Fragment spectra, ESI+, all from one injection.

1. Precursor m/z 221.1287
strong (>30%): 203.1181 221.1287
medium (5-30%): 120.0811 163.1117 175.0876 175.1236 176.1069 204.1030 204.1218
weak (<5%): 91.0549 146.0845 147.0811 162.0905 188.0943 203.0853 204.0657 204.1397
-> The ion is C12H17N2O2+. It comes off at 3.4 min.
Peaks:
  m/z 91.0549 C7H7+
  m/z 120.0811 C8H10N+
  m/z 163.1117 C11H15O+ loss of CH2N2O
  m/z 175.0876 C10H11N2O+ loss of C2H6O
  m/z 175.1236 C11H15N2+ loss of CH2O2
  m/z 176.1069 C11H14NO+ loss of CH3NO
  m/z 203.1181 C12H15N2O+ loss of H2O
  m/z 204.1030 C12H14NO2+ loss of NH3
  m/z 221.1287 C12H17N2O2+ (precursor)

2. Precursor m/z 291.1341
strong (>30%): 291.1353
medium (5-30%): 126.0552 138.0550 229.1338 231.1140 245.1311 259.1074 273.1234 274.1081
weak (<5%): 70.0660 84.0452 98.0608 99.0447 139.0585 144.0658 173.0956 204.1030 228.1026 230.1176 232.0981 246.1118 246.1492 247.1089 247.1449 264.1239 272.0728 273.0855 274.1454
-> The ion is C15H19N2O4+. It comes off at 3.4 min.
Peaks:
  m/z 70.0660 C4H8N+
  m/z 84.0452 C4H6NO+
  m/z 98.0608 C5H8NO+
  m/z 99.0447 C5H7O2+
  m/z 126.0552 C6H8NO2+
  m/z 138.0550 C7H8NO2+
  m/z 144.0658 C6H10NO3+
  m/z 204.1030 C12H14NO2+ loss of C3H5NO2
  m/z 228.1026 C14H14NO2+ loss of CH5NO2
  m/z 229.1338 C14H17N2O+ loss of CH2O3
  m/z 230.1176 C14H16NO2+ loss of CH3NO2
  m/z 231.1140 C13H15N2O2+ loss of C2H4O2
  m/z 232.0981 C13H14NO3+ loss of C2H5NO
  m/z 247.1089 C13H15N2O3+ loss of C2H4O
  m/z 247.1449 C14H19N2O2+ loss of CO2
  m/z 259.1074 C14H15N2O3+ loss of CH4O
  m/z 264.1239 C14H18NO4+ loss of HCN
  m/z 273.1234 C15H17N2O3+ loss of H2O
  m/z 274.1081 C15H16NO4+ loss of NH3
  m/z 291.1353 C15H19N2O4+ (precursor)

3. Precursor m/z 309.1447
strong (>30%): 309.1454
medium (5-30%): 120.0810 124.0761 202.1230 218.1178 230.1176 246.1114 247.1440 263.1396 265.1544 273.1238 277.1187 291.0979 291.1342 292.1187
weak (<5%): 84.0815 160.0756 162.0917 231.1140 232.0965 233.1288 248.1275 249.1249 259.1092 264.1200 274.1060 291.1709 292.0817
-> The ion is C15H21N2O5+. It comes off at 3.4 min.
Peaks:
  m/z 84.0815 C5H10N+
  m/z 120.0810 C8H10N+
  m/z 124.0761 C7H10NO+
  m/z 160.0756 C10H10NO+
  m/z 162.0917 C10H12NO+
  m/z 202.1230 C13H16NO+
  m/z 218.1178 C13H16NO2+ loss of C2H5NO3
  m/z 230.1176 C14H16NO2+ loss of CH5NO3
  m/z 231.1140 C13H15N2O2+ loss of C2H6O3
  m/z 232.0965 C13H14NO3+ loss of C2H7NO2
  m/z 233.1288 C13H17N2O2+ loss of C2H4O3
  m/z 247.1440 C14H19N2O2+ loss of CH2O3
  m/z 249.1249 C13H17N2O3+ loss of C2H4O2
  m/z 259.1092 C14H15N2O3+ loss of CH6O2
  m/z 263.1396 C14H19N2O3+ loss of CH2O2
  m/z 265.1544 C14H21N2O3+ loss of CO2
  m/z 273.1238 C15H17N2O3+ loss of 2 H2O
  m/z 277.1187 C14H17N2O4+ loss of CH4O
  m/z 291.1342 C15H19N2O4+ loss of H2O
  m/z 292.1187 C15H18NO5+ loss of NH3
  m/z 309.1454 C15H21N2O5+ (precursor)

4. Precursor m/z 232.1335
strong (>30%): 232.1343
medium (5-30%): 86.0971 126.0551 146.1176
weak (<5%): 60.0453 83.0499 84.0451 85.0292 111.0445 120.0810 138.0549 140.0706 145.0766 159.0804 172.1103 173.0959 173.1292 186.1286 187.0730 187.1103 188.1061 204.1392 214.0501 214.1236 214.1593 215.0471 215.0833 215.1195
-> The ion is C14H18NO2+. It comes off at 3.4 min.
Peaks:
  m/z 60.0453 C2H6NO+
  m/z 83.0499 C5H7O+
  m/z 84.0451 C4H6NO+
  m/z 85.0292 C4H5O2+
  m/z 86.0971 C5H12N+
  m/z 111.0445 C6H7O2+
  m/z 120.0810 C8H10N+
  m/z 126.0551 C6H8NO2+
  m/z 138.0549 C7H8NO2+ loss of C7H10
  m/z 140.0706 C7H10NO2+ loss of C7H8
  m/z 159.0804 C11H11O+ loss of C3H7NO
  m/z 173.0959 C12H13O+ loss of C2H5NO
  m/z 186.1286 C13H16N+ loss of CH2O2
  m/z 204.1392 C13H18NO+ loss of CO
  m/z 214.1236 C14H16NO+ loss of H2O
  m/z 232.1343 C14H18NO2+ (precursor)

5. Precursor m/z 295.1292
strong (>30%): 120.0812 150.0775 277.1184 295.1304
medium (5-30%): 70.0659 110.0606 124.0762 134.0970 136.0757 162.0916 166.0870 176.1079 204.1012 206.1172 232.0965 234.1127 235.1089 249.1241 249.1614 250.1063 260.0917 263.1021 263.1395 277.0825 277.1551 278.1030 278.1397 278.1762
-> The ion is C14H19N2O5+. It comes off at 3.4 min.
Peaks:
  m/z 70.0659 C4H8N+
  m/z 110.0606 C6H8NO+
  m/z 120.0812 C8H10N+
  m/z 124.0762 C7H10NO+
  m/z 134.0970 C9H12N+
  m/z 136.0757 C8H10NO+
  m/z 150.0775 C5H12NO4+
  m/z 162.0916 C10H12NO+
  m/z 166.0870 C9H12NO2+
  m/z 176.1079 C11H14NO+
  m/z 206.1172 C12H16NO2+ loss of C2H3NO3
  m/z 232.0965 C13H14NO3+ loss of CH5NO2
  m/z 234.1127 C13H16NO3+ loss of CH3NO2
  m/z 235.1089 C12H15N2O3+ loss of C2H4O2
  m/z 249.1241 C13H17N2O3+ loss of CH2O2
  m/z 260.0917 C14H14NO4+ loss of H2O + NH3
  m/z 263.1021 C13H15N2O4+ loss of CH4O
  m/z 277.1184 C14H17N2O4+ loss of H2O
  m/z 278.1030 C14H16NO5+ loss of NH3
  m/z 295.1304 C14H19N2O5+ (precursor)

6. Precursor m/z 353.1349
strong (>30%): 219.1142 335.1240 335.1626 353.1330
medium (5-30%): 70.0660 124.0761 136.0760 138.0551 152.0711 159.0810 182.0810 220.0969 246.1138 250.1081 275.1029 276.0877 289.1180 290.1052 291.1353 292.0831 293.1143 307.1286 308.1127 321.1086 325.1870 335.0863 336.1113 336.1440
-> The ion is C16H21N2O7+. It comes off at 3.4 min.
Peaks:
  m/z 70.0660 C4H8N+
  m/z 124.0761 C7H10NO+
  m/z 136.0760 C8H10NO+
  m/z 138.0551 C7H8NO2+
  m/z 152.0711 C8H10NO2+
  m/z 159.0810 C11H11O+
  m/z 182.0810 C9H12NO3+
  m/z 219.1142 C12H15N2O2+
  m/z 220.0969 C12H14NO3+
  m/z 246.1138 C14H16NO3+
  m/z 250.1081 C13H16NO4+
  m/z 275.1029 C14H15N2O4+ loss of C2H6O3
  m/z 276.0877 C14H14NO5+ loss of C2H7NO2
  m/z 289.1180 C15H17N2O4+ loss of CH2O2 + H2O
  m/z 291.1353 C15H19N2O4+ loss of CH2O3
  m/z 292.0831 C14H14NO6+ loss of C2H7NO
  m/z 293.1143 C14H17N2O5+ loss of C2H4O2
  m/z 307.1286 C15H19N2O5+ loss of CH2O2
  m/z 308.1127 C15H18NO6+ loss of CH3NO
  m/z 321.1086 C15H17N2O6+ loss of CH4O
  m/z 335.1240 C16H19N2O6+ loss of H2O
  m/z 353.1330 C16H21N2O7+ (precursor)

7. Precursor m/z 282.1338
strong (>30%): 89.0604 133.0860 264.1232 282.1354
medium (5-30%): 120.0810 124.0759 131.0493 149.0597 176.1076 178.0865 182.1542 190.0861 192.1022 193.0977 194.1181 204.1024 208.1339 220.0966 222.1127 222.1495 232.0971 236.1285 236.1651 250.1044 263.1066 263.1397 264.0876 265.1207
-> C14H20NO5+; most likely C14H19NO5 as [M+H]+. No structure assigned. It comes off at 3.4 min.
Peaks:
  m/z 89.0604 C4H9O2+
  m/z 120.0810 C8H10N+
  m/z 124.0759 C7H10NO+
  m/z 131.0493 C9H7O+
  m/z 149.0597 C9H9O2+
  m/z 176.1076 C11H14NO+
  m/z 178.0865 C10H12NO2+
  m/z 182.1542 C11H20NO+ loss of C3O4
  m/z 190.0861 C11H12NO2+ loss of C3H8O3
  m/z 192.1022 C11H14NO2+ loss of C3H6O3
  m/z 194.1181 C11H16NO2+ loss of C3H4O3
  m/z 204.1024 C12H14NO2+ loss of C2H6O3
  m/z 208.1339 C12H18NO2+ loss of C2H2O3
  m/z 220.0966 C12H14NO3+ loss of C2H6O2
  m/z 222.1127 C12H16NO3+ loss of C2H4O2
  m/z 232.0971 C13H14NO3+ loss of CH6O2
  m/z 236.1285 C13H18NO3+ loss of CH2O2
  m/z 264.1232 C14H18NO4+ loss of H2O
  m/z 282.1354 C14H20NO5+ (precursor)

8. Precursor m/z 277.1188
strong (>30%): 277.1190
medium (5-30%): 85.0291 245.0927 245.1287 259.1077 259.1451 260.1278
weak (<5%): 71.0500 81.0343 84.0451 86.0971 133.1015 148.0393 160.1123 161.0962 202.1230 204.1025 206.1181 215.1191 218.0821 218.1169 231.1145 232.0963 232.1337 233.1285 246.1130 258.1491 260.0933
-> The ion is C14H17N2O4+. It comes off at 3.5 min.
Peaks:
  m/z 71.0500 C4H7O+
  m/z 81.0343 C5H5O+
  m/z 84.0451 C4H6NO+
  m/z 85.0291 C4H5O2+
  m/z 86.0971 C5H12N+
  m/z 148.0393 C8H6NO2+
  m/z 160.1123 C11H14N+
  m/z 161.0962 C11H13O+
  m/z 202.1230 C13H16NO+ loss of CHNO3
  m/z 204.1025 C12H14NO2+ loss of C2H3NO2
  m/z 206.1181 C12H16NO2+ loss of C2HNO2
  m/z 215.1191 C13H15N2O+ loss of CH2O3
  m/z 218.0821 C12H12NO3+ loss of C2H5NO
  m/z 231.1145 C13H15N2O2+ loss of CH2O2
  m/z 232.0963 C13H14NO3+ loss of CH3NO
  m/z 233.1285 C13H17N2O2+ loss of CO2
  m/z 245.0927 C13H13N2O3+ loss of CH4O
  m/z 259.1077 C14H15N2O3+ loss of H2O
  m/z 260.0933 C14H14NO4+ loss of NH3
  m/z 277.1190 C14H17N2O4+ (precursor)

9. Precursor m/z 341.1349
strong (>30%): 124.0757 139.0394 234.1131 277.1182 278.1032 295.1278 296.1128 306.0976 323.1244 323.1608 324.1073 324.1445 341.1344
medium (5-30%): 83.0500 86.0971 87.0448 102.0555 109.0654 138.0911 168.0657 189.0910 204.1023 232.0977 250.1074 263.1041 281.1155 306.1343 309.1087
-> The ion is C15H21N2O7+. It comes off at 3.5 min.
Peaks:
  m/z 83.0500 C5H7O+
  m/z 86.0971 C5H12N+
  m/z 87.0448 C4H7O2+
  m/z 102.0555 C4H8NO2+
  m/z 109.0654 C7H9O+
  m/z 124.0757 C7H10NO+
  m/z 138.0911 C8H12NO+
  m/z 139.0394 C7H7O3+
  m/z 168.0657 C8H10NO3+
  m/z 189.0910 C12H13O2+
  m/z 204.1023 C12H14NO2+
  m/z 232.0977 C13H14NO3+
  m/z 234.1131 C13H16NO3+
  m/z 250.1074 C13H16NO4+ loss of C2H5NO3
  m/z 263.1041 C13H15N2O4+ loss of C2H6O3
  m/z 277.1182 C14H17N2O4+ loss of CH2O2 + H2O
  m/z 278.1032 C14H16NO5+ loss of CH5NO2
  m/z 281.1155 C13H17N2O5+ loss of C2H4O2
  m/z 296.1128 C14H18NO6+ loss of CH3NO
  m/z 306.0976 C15H16NO6+ loss of H2O + NH3
  m/z 309.1087 C14H17N2O6+ loss of CH4O
  m/z 323.1244 C15H19N2O6+ loss of H2O
  m/z 324.1073 C15H18NO7+ loss of NH3
  m/z 341.1344 C15H21N2O7+ (precursor)

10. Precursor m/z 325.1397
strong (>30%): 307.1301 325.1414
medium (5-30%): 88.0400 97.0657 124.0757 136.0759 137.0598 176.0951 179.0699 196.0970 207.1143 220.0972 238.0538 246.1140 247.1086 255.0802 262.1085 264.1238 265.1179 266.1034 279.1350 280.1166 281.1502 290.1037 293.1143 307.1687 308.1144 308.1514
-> C15H21N2O6+; most likely C15H20N2O6 as [M+H]+. No structure assigned. Class: Carboxylic acids and derivatives. It comes off at 3.5 min.
Peaks:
  m/z 88.0400 C3H6NO2+
  m/z 97.0657 C6H9O+
  m/z 124.0757 C7H10NO+
  m/z 136.0759 C8H10NO+
  m/z 137.0598 C8H9O2+
  m/z 176.0951 C10H12N2O+•
  m/z 196.0970 C10H14NO3+
  m/z 207.1143 C11H15N2O2+
  m/z 220.0972 C12H14NO3+
  m/z 246.1140 C14H16NO3+ loss of CH5NO3
  m/z 247.1086 C13H15N2O3+ loss of C2H6O3
  m/z 262.1085 C14H16NO4+ loss of CH5NO2
  m/z 264.1238 C14H18NO4+ loss of CH3NO2
  m/z 265.1179 C13H17N2O4+ loss of C2H4O2
  m/z 266.1034 C13H16NO5+ loss of C2H5NO
  m/z 279.1350 C14H19N2O4+ loss of CH2O2
  m/z 281.1502 C14H21N2O4+ loss of CO2
  m/z 290.1037 C15H16NO5+ loss of H2O + NH3
  m/z 293.1143 C14H17N2O5+ loss of CH4O
  m/z 307.1301 C15H19N2O5+ loss of H2O
  m/z 308.1144 C15H18NO6+ loss of NH3
  m/z 325.1414 C15H21N2O6+ (precursor)

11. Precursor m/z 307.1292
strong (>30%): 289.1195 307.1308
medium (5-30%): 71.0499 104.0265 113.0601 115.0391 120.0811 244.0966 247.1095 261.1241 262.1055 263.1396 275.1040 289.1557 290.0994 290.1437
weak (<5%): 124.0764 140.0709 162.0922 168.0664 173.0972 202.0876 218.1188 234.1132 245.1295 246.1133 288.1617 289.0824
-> The ion is C15H19N2O5+. It comes off at 3.5 min.
Peaks:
  m/z 71.0499 C4H7O+
  m/z 104.0265 C7H4O+•
  m/z 113.0601 C6H9O2+
  m/z 115.0391 C5H7O3+
  m/z 120.0811 C8H10N+
  m/z 124.0764 C7H10NO+
  m/z 140.0709 C7H10NO2+
  m/z 162.0922 C10H12NO+
  m/z 168.0664 C8H10NO3+
  m/z 173.0972 C12H13O+
  m/z 202.0876 C12H12NO2+
  m/z 218.1188 C13H16NO2+ loss of C2H3NO3
  m/z 234.1132 C13H16NO3+ loss of C2H3NO2
  m/z 244.0966 C14H14NO3+ loss of CH5NO2
  m/z 245.1295 C14H17N2O2+ loss of CH2O3
  m/z 246.1133 C14H16NO3+ loss of CH3NO2
  m/z 247.1095 C13H15N2O3+ loss of C2H4O2
  m/z 261.1241 C14H17N2O3+ loss of CH2O2
  m/z 263.1396 C14H19N2O3+ loss of CO2
  m/z 275.1040 C14H15N2O4+ loss of CH4O
  m/z 289.1195 C15H17N2O4+ loss of H2O
  m/z 307.1308 C15H19N2O5+ (precursor)

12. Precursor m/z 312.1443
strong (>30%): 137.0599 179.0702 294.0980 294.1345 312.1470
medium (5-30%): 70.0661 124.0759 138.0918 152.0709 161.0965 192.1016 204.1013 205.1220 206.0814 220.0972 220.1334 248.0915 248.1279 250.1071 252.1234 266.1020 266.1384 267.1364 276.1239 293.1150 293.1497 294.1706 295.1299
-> C15H22NO6+; most likely C15H21NO6 as [M+H]+. No structure assigned. It comes off at 3.5 min.
Peaks:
  m/z 70.0661 C4H8N+
  m/z 124.0759 C7H10NO+
  m/z 137.0599 C8H9O2+
  m/z 138.0918 C8H12NO+
  m/z 152.0709 C8H10NO2+
  m/z 161.0965 C11H13O+
  m/z 179.0702 C10H11O3+
  m/z 192.1016 C11H14NO2+
  m/z 205.1220 C13H17O2+
  m/z 206.0814 C11H12NO3+
  m/z 220.0972 C12H14NO3+ loss of C3H8O3
  m/z 220.1334 C13H18NO2+ loss of C2H4O4
  m/z 248.0915 C13H14NO4+ loss of C2H8O2
  m/z 248.1279 C14H18NO3+ loss of CH2O2 + H2O
  m/z 250.1071 C13H16NO4+ loss of C2H6O2
  m/z 252.1234 C13H18NO4+ loss of C2H4O2
  m/z 266.1020 C13H16NO5+ loss of C2H6O
  m/z 266.1384 C14H20NO4+ loss of CH2O2
  m/z 276.1239 C15H18NO4+ loss of 2 H2O
  m/z 294.1345 C15H20NO5+ loss of H2O
  m/z 312.1470 C15H22NO6+ (precursor)

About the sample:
Listed for the study as a whole: Synechococcus, environmental samples
Mass spectrometer: Q Exactive
This injection: material: marine DOM; method: Pos mode, MS2
Dataset: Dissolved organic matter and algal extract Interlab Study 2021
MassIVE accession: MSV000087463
